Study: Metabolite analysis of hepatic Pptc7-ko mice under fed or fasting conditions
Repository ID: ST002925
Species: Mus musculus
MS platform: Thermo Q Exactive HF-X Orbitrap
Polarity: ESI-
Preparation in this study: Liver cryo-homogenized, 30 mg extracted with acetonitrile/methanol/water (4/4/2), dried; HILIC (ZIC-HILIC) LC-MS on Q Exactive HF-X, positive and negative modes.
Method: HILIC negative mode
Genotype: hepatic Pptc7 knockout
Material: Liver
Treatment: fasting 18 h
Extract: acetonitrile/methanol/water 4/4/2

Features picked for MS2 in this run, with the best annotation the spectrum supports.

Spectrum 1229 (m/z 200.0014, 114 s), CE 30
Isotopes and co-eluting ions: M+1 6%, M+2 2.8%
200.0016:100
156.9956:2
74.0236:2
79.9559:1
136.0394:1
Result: C7H6NO4S-; most likely C7H7NO4S as [M-H]-. No structure assigned. Class: Benzene and substituted derivatives.
Ranked candidates for C7H7NO4S [M-H]-: 3-carbamoylbenzene-1-sulfonic acid, NC(=O)c1cccc(S(=O)(=O)O)c1 0.11; 2-carbamoylbenzenesulfonic acid, NC(=O)c1ccccc1S(=O)(=O)O 0.06; other 0.83
Assigned peaks: 136.0394 = C7H6NO2-; 156.9956 = C6H5O3S-; 200.0016 = C7H6NO4S- (precursor)

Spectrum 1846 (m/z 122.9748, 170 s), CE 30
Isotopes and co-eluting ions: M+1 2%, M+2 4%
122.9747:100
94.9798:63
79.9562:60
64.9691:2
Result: C2H3O4S-; most likely C2H4O4S as [M-H]-. No structure assigned. Class: Organic sulfonic acids and derivatives.
Ranked candidates for C2H4O4S [M-H]-: Sulfoacetaldehyde, O=CCS(=O)(=O)O 0.39; oxirane-2-sulfonic acid, O=S(=O)(O)C1CO1 0.04; other 0.57
Assigned peaks: 94.9798 = CH3O3S-; 122.9747 = C2H3O4S- (precursor)

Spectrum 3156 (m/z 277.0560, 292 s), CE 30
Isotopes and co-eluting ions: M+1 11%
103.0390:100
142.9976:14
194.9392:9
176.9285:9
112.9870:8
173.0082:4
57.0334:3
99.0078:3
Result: C10H13O9-; most likely C10H14O9 as [M-H]-. No structure assigned.
Assigned peaks: 103.0390 = C4H7O3-; 112.9870 = C4HO4-; 142.9976 = C5H3O5-

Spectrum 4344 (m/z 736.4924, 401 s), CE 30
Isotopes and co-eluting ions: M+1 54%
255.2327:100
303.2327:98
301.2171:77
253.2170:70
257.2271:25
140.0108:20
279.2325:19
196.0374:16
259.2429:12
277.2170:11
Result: Lipid: PE 36:5 (C41H72NO8P, [M-H]-). Sum composition; the individual chains are not resolved.
Assigned peaks: 140.0108 = C2H7NO4P-; 196.0374 = C5H11NO5P-; 257.2271 = C19H29-; 277.2170 = C18H29O2-; 279.2325 = C18H31O2-

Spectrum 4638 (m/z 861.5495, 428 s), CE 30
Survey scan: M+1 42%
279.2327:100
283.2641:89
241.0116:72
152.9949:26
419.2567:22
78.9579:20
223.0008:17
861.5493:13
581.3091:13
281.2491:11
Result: [M-H]- of PI 18:0_18:2, C45H83O13P (rule-based lipid annotation).
Assigned peaks: 78.9579 = O3P-; 152.9949 = C3H6O5P-; 223.0008 = C6H8O7P-; 419.2567 = C28H35O3-; 861.5493 = C45H82O13P- (precursor)

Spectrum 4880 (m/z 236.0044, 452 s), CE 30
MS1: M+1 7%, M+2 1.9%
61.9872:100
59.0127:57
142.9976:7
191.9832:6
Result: Level 4: C6H6NO9-.
Assigned peaks: 59.0127 = C2H3O2-; 142.9976 = C5H3O5-

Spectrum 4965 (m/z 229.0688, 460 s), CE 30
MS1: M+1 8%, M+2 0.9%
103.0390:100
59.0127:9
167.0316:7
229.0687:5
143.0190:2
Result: The ion is C8H14NaO6-. This ion alone may not settle the call.
Assigned peaks: 59.0127 = C2H3O2-; 103.0390 = C4H7O3-; 167.0316 = C6H8NaO4-; 229.0687 = C8H14NaO6- (precursor)

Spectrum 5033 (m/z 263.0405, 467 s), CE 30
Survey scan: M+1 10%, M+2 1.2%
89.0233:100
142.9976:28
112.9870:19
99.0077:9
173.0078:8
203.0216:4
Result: The ion is C9H11O9-.
Ranked candidates for C9H12O9 [M-H]-: CC(O)C(=O)OC(O)(CO)C1OC(=O)C(O)=C1O 0.07; CC(O)C(=O)OC1(CO)OC(=O)C(CO)OC1=O 0.07; other 0.86
Assigned peaks: 89.0233 = C3H5O3-; 99.0077 = C4H3O3-; 112.9870 = C4HO4-; 142.9976 = C5H3O5-; 173.0078 = C6H5O6-

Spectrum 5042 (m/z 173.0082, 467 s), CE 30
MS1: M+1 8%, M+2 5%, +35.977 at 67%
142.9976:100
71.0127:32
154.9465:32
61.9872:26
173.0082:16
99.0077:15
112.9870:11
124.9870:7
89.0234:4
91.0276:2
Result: The ion is C6H5O6-. Class: Lactones.
Assigned peaks: 71.0127 = C3H3O2-; 89.0234 = C3H5O3-; 99.0077 = C4H3O3-; 112.9870 = C4HO4-; 142.9976 = C5H3O5-; 173.0082 = C6H5O6- (precursor)

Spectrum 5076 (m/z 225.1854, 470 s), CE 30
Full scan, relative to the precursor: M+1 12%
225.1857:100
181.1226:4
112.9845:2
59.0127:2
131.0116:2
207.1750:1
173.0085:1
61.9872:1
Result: The ion is C14H25O2-.
Assigned peaks: 59.0127 = C2H3O2-; 181.1226 = C11H17O2-; 207.1750 = C14H23O-; 225.1857 = C14H25O2- (precursor)

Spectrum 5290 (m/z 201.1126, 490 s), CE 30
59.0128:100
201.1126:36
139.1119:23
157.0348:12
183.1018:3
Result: The ion is C10H17O4-.
Ranked candidates for C10H18O4 [M-H]-: Sebacic acid, O=C(O)CCCCCCCCC(=O)O 0.13; other 0.87
Assigned peaks: 59.0128 = C2H3O2-; 139.1119 = C9H15O-; 201.1126 = C10H17O4- (precursor)

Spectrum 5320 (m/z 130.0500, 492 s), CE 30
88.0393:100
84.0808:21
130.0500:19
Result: The ion is C5H8NO3-. Class: Carboxylic acids and derivatives.
Assigned peaks: 88.0393 = C3H6NO2-; 130.0500 = C5H8NO3- (precursor)

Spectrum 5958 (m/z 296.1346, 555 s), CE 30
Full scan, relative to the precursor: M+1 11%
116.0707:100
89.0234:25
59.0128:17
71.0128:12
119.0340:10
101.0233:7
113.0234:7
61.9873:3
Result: Tentative composition C11H22NO8-.
Assigned peaks: 59.0128 = C2H3O2-; 71.0128 = C3H3O2-; 89.0234 = C3H5O3-; 101.0233 = C4H5O3-; 113.0234 = C5H5O3-; 116.0707 = C5H10NO2-; 119.0340 = C4H7O4-

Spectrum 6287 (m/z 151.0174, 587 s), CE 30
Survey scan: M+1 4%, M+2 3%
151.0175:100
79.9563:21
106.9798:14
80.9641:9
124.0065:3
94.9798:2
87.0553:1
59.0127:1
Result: C3H7N2O3S-; most likely C3H8N2O3S as [M-H]-. No structure assigned. Class: Organic sulfonic acids and derivatives.
Ranked candidates for C3H8N2O3S [M-H]-: NC=NCCS(=O)(=O)O (in silico) 0.11; C=NNCCS(=O)(=O)O (in silico) 0.10; other 0.79
Assigned peaks: 80.9641 = HO3S-; 87.0553 = C3H7N2O-; 94.9798 = CH3O3S-; 106.9798 = C2H3O3S-; 124.0065 = C2H6NO3S-; 151.0175 = C3H7N2O3S- (precursor)

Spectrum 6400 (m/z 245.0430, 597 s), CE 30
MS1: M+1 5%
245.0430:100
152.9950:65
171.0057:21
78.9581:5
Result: The ion is C6H14O8P-.
Assigned peaks: 78.9581 = O3P-; 152.9950 = C3H6O5P-; 171.0057 = C3H8O6P-; 245.0430 = C6H14O8P- (precursor)

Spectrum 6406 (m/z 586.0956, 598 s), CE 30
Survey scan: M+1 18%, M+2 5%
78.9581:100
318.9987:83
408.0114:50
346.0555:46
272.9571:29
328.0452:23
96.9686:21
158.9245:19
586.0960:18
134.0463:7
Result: Level 3: related to the [M-H]- ion of Adenosine 5'-diphosphoribose, Nc1ncnc2c1ncn2C1OC(COP(=O)(O)OP(=O)(O)OCC2OC(O)C(O)C2O)C(O)C1O, with +C2H4 (+28.0313 Da). Likely C17H27N5O14P2, observed as [M-H]-. The link is tentative.
Assigned peaks: 78.9581 = O3P-; 96.9686 = H2O4P-; 134.0463 = C5H4N5-; 586.0960 = C17H26N5O14P2- (precursor)

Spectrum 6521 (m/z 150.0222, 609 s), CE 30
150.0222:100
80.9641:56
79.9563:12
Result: C4H8NO3S-; most likely C4H9NO3S as [M-H]-. No structure assigned. Class: Organic sulfonic acids and derivatives.
Ranked candidates for C4H9NO3S [M-H]-: 2-(ethylideneamino)ethanesulfonic acid, CC=NCCS(=O)(=O)O 0.23; 1-(ethenylamino)ethanesulfonic acid, C=CNC(C)S(=O)(=O)O 0.21; pyrrolidine-2-sulfonic acid, O=S(=O)(O)C1CCCN1 0.07; other 0.49
Assigned peaks: 80.9641 = HO3S-; 150.0222 = C4H8NO3S- (precursor)

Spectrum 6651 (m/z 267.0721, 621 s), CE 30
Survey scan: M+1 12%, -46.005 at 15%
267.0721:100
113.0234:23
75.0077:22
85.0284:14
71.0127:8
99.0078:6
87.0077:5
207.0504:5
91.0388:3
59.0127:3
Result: The ion is C9H15O9-.
Assigned peaks: 59.0127 = C2H3O2-; 71.0127 = C3H3O2-; 75.0077 = C2H3O3-; 85.0284 = C4H5O2-; 87.0077 = C3H3O3-; 91.0388 = C3H7O3-; 99.0078 = C4H3O3-; 113.0234 = C5H5O3-; 207.0504 = C7H11O7-; 267.0721 = C9H15O9- (precursor)

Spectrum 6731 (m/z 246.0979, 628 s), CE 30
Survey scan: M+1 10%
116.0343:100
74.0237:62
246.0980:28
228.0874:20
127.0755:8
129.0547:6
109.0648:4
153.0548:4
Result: C10H16NO6-; most likely C10H17NO6 as [M-H]-. No structure assigned. Class: Carboxylic acids and derivatives.
Ranked candidates for C10H17NO6 [M-H]-: O=C(O)CCCCC(O)CC(=O)NCC(=O)O (in silico) 0.21; other 0.79
Assigned peaks: 74.0237 = C2H4NO2-; 109.0648 = C7H9O-; 116.0343 = C4H6NO3-; 127.0755 = C7H11O2-; 129.0547 = C6H9O3-; 153.0548 = C8H9O3-; 228.0874 = C10H14NO5-; 246.0980 = C10H16NO6- (precursor)

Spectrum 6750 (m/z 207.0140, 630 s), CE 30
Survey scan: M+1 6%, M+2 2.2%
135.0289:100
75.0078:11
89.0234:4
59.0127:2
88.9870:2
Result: C6H7O8-; most likely C6H8O8 as [M-H]-. No structure assigned.
Ranked candidates for C6H8O8 [M-H]-: 3,4-dihydroxy-2-oxalooxybutanoic acid, O=C(O)C(=O)OC(C(=O)O)C(O)CO 0.29; other 0.71
Assigned peaks: 75.0078 = C2H3O3-; 135.0289 = C4H7O5-
